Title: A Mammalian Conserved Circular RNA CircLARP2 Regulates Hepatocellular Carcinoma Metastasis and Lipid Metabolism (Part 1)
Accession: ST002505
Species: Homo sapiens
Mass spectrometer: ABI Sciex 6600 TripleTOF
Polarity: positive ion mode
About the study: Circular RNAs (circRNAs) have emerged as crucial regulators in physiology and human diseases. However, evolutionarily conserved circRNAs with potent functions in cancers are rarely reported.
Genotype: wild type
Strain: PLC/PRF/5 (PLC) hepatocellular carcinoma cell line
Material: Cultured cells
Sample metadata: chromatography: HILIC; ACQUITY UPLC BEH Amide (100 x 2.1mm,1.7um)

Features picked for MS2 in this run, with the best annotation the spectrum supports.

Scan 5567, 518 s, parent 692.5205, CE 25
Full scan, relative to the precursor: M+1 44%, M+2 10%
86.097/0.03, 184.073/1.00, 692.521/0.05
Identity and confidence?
[M+H]+ of PC 29:0, C37H74NO8P.

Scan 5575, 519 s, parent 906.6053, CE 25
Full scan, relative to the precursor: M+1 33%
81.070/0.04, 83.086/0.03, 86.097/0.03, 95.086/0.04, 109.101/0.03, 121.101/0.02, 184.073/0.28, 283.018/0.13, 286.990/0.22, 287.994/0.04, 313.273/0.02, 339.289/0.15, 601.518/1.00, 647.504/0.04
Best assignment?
Not annotated.

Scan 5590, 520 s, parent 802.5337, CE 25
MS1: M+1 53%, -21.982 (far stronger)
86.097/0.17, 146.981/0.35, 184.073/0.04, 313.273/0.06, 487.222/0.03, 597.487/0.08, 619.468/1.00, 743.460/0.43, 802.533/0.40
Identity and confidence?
Fragments: 619.468 C32H69NaO7P+, 313.273 C19H37O3+, 146.981 C2H5NaO4P+, 86.097 C5H12N+. Ion C44H78NNaO8P+, likely [M+Na]+ of C44H78NO8P; structure open. Likely class: Glycerophospholipids.

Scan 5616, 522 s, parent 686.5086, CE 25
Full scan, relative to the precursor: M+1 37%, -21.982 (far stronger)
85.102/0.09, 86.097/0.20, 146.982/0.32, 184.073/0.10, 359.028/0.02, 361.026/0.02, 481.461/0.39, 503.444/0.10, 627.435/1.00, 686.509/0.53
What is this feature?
Main product ions: 627.435 C33H65NaO7P+, 481.461 C31H61O3+. Ion C36H74NNaO7P+, likely [M+Na]+ of C36H74NO7P; structure open. Likely class: Glycerophospholipids.

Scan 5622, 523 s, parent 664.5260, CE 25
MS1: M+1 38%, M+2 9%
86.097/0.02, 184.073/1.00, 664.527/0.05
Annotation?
[M+H]+ of PC O-28:0, C36H74NO7P.

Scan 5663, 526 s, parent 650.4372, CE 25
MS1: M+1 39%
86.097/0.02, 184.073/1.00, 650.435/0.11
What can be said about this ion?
Composition C33H65NO9P+; not identified further. Likely class: Glycerophospholipids.

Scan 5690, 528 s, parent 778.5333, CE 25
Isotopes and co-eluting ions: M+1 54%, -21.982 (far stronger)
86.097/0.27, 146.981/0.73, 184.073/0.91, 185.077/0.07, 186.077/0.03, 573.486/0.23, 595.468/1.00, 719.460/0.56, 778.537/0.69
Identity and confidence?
Assigned ions: 146.981 C2H5NaO4P+, 86.097 C5H12N+. Composition C42H78NNaO8P+; not identified further. Likely class: Glycerophospholipids.

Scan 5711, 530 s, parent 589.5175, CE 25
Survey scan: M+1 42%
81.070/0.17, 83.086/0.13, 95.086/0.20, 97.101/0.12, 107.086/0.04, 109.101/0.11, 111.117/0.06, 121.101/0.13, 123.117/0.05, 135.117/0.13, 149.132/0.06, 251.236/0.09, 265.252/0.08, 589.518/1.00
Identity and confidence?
Peaks explained: 135.117 C10H15+, 121.101 C9H13+, 97.101 C7H13+, 95.086 C7H11+, 83.086 C6H11+, 81.070 C6H9+. Composition C38H69O4+; not identified further. Likely class: Glycerolipids.

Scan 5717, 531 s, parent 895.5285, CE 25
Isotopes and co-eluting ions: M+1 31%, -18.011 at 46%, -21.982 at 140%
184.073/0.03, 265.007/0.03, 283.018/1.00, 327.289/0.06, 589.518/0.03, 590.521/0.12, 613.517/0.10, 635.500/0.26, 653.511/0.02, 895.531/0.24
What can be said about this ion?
Main product ions: 613.517 C38H70NaO4+, 327.289 C20H39O3+, 283.018 C6H13NaO9P+. Ion C46H81NaO13P+, likely [M+Na]+ of C46H81O13P; structure open. Likely class: Glycerophospholipids.

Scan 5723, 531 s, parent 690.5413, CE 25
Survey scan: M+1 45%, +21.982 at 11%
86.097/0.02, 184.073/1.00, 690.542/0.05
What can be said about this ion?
Composition C38H77NO7P+; not identified further. Likely class: Glycerophospholipids.

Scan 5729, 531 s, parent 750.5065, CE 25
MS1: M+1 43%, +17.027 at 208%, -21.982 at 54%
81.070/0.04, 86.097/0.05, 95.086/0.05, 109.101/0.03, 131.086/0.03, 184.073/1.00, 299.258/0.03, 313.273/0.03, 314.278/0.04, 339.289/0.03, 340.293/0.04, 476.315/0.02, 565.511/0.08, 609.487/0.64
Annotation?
Peaks explained: 184.073 C5H15NO4P+, 86.097 C5H12N+. Composition C42H73NO8P+; not identified further. Likely class: Glycerophospholipids.

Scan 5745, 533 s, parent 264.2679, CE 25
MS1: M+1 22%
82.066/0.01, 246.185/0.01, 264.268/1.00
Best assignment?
Composition C18H34N+; not identified further. May be an in-source fragment.

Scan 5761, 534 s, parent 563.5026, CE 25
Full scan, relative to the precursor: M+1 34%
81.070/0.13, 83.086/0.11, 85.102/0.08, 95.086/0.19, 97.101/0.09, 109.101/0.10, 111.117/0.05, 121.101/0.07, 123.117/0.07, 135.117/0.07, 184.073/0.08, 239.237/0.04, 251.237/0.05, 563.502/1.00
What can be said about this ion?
Peaks explained: 95.086 C7H11+, 83.086 C6H11+, 81.070 C6H9+. Level 4: C36H67O4+.

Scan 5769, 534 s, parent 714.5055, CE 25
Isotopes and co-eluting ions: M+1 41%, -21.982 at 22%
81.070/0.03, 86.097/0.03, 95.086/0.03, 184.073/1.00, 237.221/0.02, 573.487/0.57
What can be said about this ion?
Fragments: 573.487 C37H65O4+, 184.073 C5H15NO4P+. Composition C39H73NO8P+; not identified further. Likely class: Glycerophospholipids.

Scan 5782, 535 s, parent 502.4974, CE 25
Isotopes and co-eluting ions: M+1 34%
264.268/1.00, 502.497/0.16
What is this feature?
Composition C34H64NO+; not identified further. Likely class: Sphingolipids. May be an in-source fragment.

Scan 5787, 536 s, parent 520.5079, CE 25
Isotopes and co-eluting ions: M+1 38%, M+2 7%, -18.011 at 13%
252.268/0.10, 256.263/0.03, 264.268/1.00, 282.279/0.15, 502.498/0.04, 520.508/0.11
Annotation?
Main product ions: 282.279 C18H36NO+, 264.268 C18H34N+, 252.268 C17H34N+. Composition C34H66NO2+; not identified further. Likely class: Sphingolipids.

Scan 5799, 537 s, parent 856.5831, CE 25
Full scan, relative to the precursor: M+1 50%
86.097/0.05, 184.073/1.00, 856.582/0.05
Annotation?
[M+H]+ of PC 42:9, C50H82NO8P.

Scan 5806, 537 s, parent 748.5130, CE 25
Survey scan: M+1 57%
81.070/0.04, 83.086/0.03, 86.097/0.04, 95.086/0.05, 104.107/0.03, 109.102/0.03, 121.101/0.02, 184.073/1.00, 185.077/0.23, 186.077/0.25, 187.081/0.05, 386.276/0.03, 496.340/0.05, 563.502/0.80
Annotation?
Main product ions: 563.502 C36H67O4+, 496.340 C24H51NO7P+, 95.086 C7H11+. Fragments are those of a phosphatidylserine. Mass fits PS 33:1, C39H74NO10P, as [M+H]+.

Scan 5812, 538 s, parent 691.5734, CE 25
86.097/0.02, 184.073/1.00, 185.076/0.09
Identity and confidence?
Ion C38H80N2O6P+, likely [M+H]+ of C38H79N2O6P; structure open. Likely class: Sphingolipids.

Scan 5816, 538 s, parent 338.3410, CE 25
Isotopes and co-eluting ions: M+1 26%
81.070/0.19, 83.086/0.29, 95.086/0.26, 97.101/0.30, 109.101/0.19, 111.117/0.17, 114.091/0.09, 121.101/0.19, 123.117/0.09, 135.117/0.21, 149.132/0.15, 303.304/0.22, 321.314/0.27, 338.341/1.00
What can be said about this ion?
Peaks explained: 303.304 C22H39+, 135.117 C10H15+, 121.101 C9H13+, 97.101 C7H13+, 95.086 C7H11+, 83.086 C6H11+. Composition C22H44NO+; not identified further. Likely class: Fatty Acyls. May be an in-source fragment.

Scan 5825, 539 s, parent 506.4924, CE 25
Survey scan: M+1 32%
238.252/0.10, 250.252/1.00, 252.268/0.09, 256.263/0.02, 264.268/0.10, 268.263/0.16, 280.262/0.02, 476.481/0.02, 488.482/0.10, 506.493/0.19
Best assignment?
Assigned ions: 268.263 C17H34NO+, 250.252 C17H32N+. Ion C33H64NO2+, likely [M+H-H2O]+ of C33H65NO3; structure open. Likely class: Sphingolipids.

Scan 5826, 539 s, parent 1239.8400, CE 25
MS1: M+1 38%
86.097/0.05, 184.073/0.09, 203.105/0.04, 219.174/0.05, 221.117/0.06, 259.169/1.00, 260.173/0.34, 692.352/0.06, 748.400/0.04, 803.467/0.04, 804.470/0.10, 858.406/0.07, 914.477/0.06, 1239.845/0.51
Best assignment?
No confident match or formula.

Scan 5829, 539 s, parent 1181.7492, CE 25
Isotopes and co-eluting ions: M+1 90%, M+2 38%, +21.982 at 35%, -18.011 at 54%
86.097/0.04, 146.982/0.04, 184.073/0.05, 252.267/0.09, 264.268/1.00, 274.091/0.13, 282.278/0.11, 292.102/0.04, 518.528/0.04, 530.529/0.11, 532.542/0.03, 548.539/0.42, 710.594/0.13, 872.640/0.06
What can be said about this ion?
Fragment formulas: 710.594 C42H80NO7+, 292.102 C11H18NO8+, 264.268 C18H34N+. Ion C59H109N2O21+, likely [M+H]+ of C59H108N2O21; structure open. Likely class: Sphingolipids.
Candidates for C59H108N2O21 [M+H]+, with the chance of each: GM3 d18:1/18:0, CCCCCCCCCCCCCC=CC(O)C(COC1OC(CO)C(OC2OC(CO)C(O)C(OC3(C(=O)O)CC(O)C(NC(C)=O)C(C(O)C(O)CO)O3)C2O)C(O)C1O)NC(=O)CCCCCCCCCCCCCCCCC: 50%; CCCCCCCCCCCCCC=CC(O)C(COC1OC(CO)C(OC2OC(COC3(C(=O)O)CC(O)C(NC(C)=O)C(C(O)C(O)CO)O3)C(O)C(O)C2O)C(O)C1O)NC(=O)CCCCCCCCCCCCCCCCC: 9%; CCCCCCCCCCCCCC=CC(O)C(COC1OC(CO)C(OC2OC(CO)C(O)C(OC3C(C(=O)O)OC(C(O)C(O)CO)C(NC(C)=O)C3O)C2O)C(O)C1O)NC(=O)CCCCCCCCCCCCCCCCC: 8%; something else: 33%

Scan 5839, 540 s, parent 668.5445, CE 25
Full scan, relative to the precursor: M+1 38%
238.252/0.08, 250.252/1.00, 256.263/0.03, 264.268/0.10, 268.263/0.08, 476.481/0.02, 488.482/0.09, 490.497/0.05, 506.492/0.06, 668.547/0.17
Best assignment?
Fragments: 488.482 C33H62NO+, 264.268 C18H34N+, 250.252 C17H32N+, 238.252 C16H32N+. Ion C39H74NO7+, likely [M+H-H2O]+ of C39H75NO8; structure open.

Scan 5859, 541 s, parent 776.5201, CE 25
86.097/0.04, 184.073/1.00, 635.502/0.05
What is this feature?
Fragments: 184.073 C5H15NO4P+, 86.097 C5H12N+. Ion C44H75NO8P+, likely [M+H]+ of C44H74NO8P; structure open. Likely class: Glycerophospholipids.

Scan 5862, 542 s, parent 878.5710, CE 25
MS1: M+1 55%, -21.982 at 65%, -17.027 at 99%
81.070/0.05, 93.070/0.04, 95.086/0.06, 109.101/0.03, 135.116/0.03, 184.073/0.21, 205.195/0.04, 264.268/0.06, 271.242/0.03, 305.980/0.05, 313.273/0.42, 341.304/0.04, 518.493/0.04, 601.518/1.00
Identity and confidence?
Peaks explained: 601.518 C39H69O4+, 313.273 C19H37O3+. Lipid: PI 36:3 (C45H81O13P, [M+NH4]+).

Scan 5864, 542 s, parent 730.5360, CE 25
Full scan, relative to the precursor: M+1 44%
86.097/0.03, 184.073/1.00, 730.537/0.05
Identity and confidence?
Composition C40H77NO8P+; not identified further. Likely class: Glycerophospholipids.

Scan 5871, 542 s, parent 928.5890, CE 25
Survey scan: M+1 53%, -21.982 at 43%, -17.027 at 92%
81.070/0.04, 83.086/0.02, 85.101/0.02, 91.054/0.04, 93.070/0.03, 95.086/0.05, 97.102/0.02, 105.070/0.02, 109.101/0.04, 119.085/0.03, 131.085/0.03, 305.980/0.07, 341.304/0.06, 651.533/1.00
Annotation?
Peaks explained: 651.533 C36H76O7P+, 341.304 C21H41O3+. [M+NH4]+ of PI 40:6, C49H83O13P (rule-based lipid annotation).

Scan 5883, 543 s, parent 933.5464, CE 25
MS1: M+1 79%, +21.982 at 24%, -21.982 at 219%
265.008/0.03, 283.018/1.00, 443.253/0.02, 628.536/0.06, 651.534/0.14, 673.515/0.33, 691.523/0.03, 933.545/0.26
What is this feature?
[M+Na]+ of PI 40:6, C49H83O13P.

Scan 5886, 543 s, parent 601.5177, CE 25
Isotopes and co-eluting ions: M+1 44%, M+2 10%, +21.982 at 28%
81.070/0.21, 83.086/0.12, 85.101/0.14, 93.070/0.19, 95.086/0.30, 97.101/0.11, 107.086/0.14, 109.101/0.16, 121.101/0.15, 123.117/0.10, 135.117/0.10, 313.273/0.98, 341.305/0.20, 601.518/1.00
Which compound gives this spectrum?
Main product ions: 341.305 C21H41O3+, 313.273 C19H37O3+, 109.101 C8H13+, 95.086 C7H11+, 93.070 C7H9+, 81.070 C6H9+. Composition C39H69O4+; not identified further. Possibly an in-source product of 5862.

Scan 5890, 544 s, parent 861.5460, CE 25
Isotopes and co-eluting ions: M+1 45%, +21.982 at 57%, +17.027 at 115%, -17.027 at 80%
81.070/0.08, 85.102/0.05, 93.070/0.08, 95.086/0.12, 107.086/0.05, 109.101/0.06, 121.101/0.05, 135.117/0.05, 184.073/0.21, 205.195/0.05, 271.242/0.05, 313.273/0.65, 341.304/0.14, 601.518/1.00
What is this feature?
Peaks explained: 601.518 C39H69O4+, 341.304 C21H41O3+, 95.086 C7H11+, 81.070 C6H9+. Ion C45H82O13P+, likely [M+H]+ of C45H81O13P; structure open. Likely class: Glycerophospholipids.

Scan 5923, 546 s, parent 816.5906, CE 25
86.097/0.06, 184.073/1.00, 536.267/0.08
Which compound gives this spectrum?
Main product ions: 184.073 C5H15NO4P+, 86.097 C5H12N+. ether phosphatidylcholine; PC O-40:8; C48H82NO7P; [M+H]+. Only the total of carbons and double bonds is known.

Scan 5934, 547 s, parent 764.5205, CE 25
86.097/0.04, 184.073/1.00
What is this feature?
Best ion formula, uncertain: C43H75NO8P+.
